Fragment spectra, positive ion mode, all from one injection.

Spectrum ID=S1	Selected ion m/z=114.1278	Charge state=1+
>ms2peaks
[55.055,971] (C4H7+ (loss of C3H9N)) | [62.052,111] | [68.050,197] |
[69.070,539] (C5H9+ (loss of C2H7N)) | [79.054,359] | [96.081,201] |
[97.101,999] (C7H13+ (loss of NH3)) | [114.128,682] (C7H16N+ precursor)
Interpretation: The ion is C7H16N+. Confidence 1.00. Retention time: 5.2 min. Collision energy 57.

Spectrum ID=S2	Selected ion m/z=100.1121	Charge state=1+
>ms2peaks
[53.039,29] | [55.054,823] (C4H7+ (loss of C2H7N)) | [56.050,23] |
[58.029,341] | [58.065,20] | [69.034,147] |
[71.049,23] | [82.065,51] | [83.086,999] (C6H11+ (loss of NH3)) |
[98.060,25] | [100.112,484] (C6H14N+ precursor)
Interpretation: [M+H]+ of Cyclohexylamine (C6H13N); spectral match. NC1CCCCC1. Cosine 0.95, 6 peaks. Retention time: 5.0 min. Collision energy 57.

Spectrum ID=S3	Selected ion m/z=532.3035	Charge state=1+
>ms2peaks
[53.039,100] (C4H5+) | [55.018,94] (C3H3O+) | [57.034,224] (C3H5O+) |
[67.054,231] (C5H7+) | [69.070,80] (C5H9+) | [79.054,271] (C6H7+) |
[81.070,169] (C6H9+) | [91.054,191] (C7H7+) | [93.070,210] (C7H9+) |
[95.049,80] (C6H7O+) | [95.086,81] (C7H11+) | [103.039,641] (C4H7O3+) |
[105.070,69] (C8H9+) | [107.086,77] (C8H11+) | [121.101,69] (C9H13+) |
[205.194,63] | [271.242,105] (C20H31+) | [391.284,999] (C24H39O4+) |
[519.959,64]
Interpretation: The ion is C26H47NO8P+. Class: Glycerophospholipids. Confidence 0.92. Retention time: 5.2 min. Collision energy 57.

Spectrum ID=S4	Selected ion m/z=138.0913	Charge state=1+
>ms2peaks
[109.052,362] (C6H7NO+•) | [110.060,334] (C6H8NO+ (loss of C2H4)) | [111.044,174] |
[128.064,181] | [138.091,999] (C8H12NO+ precursor)
Interpretation: Ion C8H12NO+, likely [M+H]+ of C8H11NO; structure open. Confidence 0.90. Retention time: 5.3 min. Collision energy 57.
Structure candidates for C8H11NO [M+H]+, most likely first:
- 4-(ethylamino)phenol, CCNc1ccc(O)cc1 0.14
- o-phenetidine, CCOc1ccccc1N 0.08
- p-phenetidine, CCOc1ccc(N)cc1 0.03
- not listed 0.75

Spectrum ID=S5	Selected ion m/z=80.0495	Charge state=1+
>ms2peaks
[53.039,39] (C4H5+ (loss of HCN)) | [54.050,7] | [80.050,999] (C5H6N+ precursor)
Interpretation: The ion is C5H6N+. Confidence 1.00. Retention time: 5.5 min. Collision energy 57.

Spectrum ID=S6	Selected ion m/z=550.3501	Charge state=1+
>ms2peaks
[55.919,16] | [56.050,17] | [60.081,81] (C3H10N+) |
[71.073,104] | [86.096,321] (C5H12N+) | [98.984,155] (H4O4P+) |
[104.107,25] | [125.000,223] (C2H6O4P+) | [184.073,999] (C5H15NO4P+) |
[184.101,22] | [244.088,17] | [245.888,18] |
[268.873,18] | [550.345,92] (C27H53NO8P+ precursor)
Interpretation: The ion is C27H53NO8P+. Class: Glycerophospholipids. Confidence 1.00. Retention time: 5.0 min. Collision energy 57.

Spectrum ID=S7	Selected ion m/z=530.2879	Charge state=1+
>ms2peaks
[53.039,44] (C4H5+) | [55.018,94] (C3H3O+) | [55.054,90] (C4H7+) |
[57.034,247] (C3H5O+) | [67.054,276] (C5H7+) | [69.070,64] (C5H9+) |
[79.054,311] (C6H7+) | [81.070,168] (C6H9+) | [86.096,60] (C5H12N+) |
[91.054,463] (C7H7+) | [93.070,186] (C7H9+) | [95.049,67] (C6H7O+) |
[95.085,137] (C7H11+) | [103.039,583] (C4H7O3+) | [105.070,106] (C8H9+) |
[107.085,51] (C8H11+) | [117.070,69] (C9H9+) | [119.086,139] (C9H11+) |
[125.000,54] (C2H6O4P+) | [131.086,67] (C10H11+) | [133.101,61] (C10H13+) |
[157.049,81] (C7H9O4+) | [184.074,251] (C5H15NO4P+) | [185.077,68] |
[203.180,114] (C15H23+) | [216.194,42] | [269.226,101] (C20H29+) |
[389.268,999] (C24H37O4+)
Interpretation: The ion is C26H45NO8P+. Class: Glycerophospholipids. Confidence 0.92. Retention time: 5.2 min. Collision energy 57.

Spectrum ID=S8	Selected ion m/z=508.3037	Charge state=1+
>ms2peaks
[53.002,30] | [55.054,166] (C4H7+) | [67.054,75] (C5H7+) |
[69.070,97] (C5H9+) | [79.054,42] (C6H7+) | [81.070,35] |
[83.086,38] | [93.070,40] | [95.086,55] (C7H11+) |
[124.047,29] | [126.920,38] | [191.184,33] |
[252.106,28] | [367.284,999] (C22H39O4+)
Interpretation: The ion is C24H47NO8P+. Class: Glycerophospholipids. Confidence 1.00. Retention time: 5.2 min. Collision energy 57.

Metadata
Acquired on: Thermo Q Exactive HF hybrid Orbitrap
Study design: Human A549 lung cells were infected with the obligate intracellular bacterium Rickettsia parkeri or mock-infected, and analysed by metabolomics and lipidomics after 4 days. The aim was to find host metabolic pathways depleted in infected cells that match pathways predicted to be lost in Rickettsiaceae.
Run type: blank
Dataset: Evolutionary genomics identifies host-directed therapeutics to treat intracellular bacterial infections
